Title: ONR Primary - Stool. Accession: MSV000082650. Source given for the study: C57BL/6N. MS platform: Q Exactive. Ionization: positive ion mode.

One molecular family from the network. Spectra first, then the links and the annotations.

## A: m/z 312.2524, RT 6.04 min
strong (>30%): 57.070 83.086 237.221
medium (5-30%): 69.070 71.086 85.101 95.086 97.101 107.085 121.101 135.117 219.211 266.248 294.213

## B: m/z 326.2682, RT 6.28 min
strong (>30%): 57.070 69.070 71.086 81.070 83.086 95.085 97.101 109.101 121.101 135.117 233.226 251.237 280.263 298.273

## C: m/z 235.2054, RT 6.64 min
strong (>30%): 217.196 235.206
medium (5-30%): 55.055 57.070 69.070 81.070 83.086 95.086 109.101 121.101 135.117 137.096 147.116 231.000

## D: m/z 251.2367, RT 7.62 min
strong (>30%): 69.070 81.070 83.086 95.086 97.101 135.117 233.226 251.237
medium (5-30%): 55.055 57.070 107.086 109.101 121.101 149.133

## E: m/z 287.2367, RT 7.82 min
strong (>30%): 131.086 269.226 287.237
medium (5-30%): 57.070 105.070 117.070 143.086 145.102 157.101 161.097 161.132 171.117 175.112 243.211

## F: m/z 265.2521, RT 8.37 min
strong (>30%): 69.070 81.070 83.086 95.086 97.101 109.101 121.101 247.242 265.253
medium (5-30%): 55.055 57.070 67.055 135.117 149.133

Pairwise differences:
F vs D: delta m/z 14.015, +CH2
B vs F: delta m/z 61.016, +CH3NO2
E vs D: delta m/z 36.000, +C3
D vs C: delta m/z 16.031, +CH4
B vs A: delta m/z 14.016, +CH2

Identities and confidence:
F: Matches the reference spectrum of FA 18:1: C18H34O2, ion [M+H-H2O]+. Compound class: fatty acid.
D: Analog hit: FA 16:1 | [M+H-H2O]+ | delta +14.0157 | +CH2. That gives C17H31O+. Suggests one more CH2 (methylated form or homolog).
B: Ion formula C19H36NO3+; adduct and structure open. Likely class: Carboxylic acids and derivatives.
E: Ion formula C20H31O+; adduct and structure open.
C: Ion formula C16H27O+; adduct and structure open. Estimated probability 1.00.
A: Ion formula C18H34NO3+; adduct and structure open.
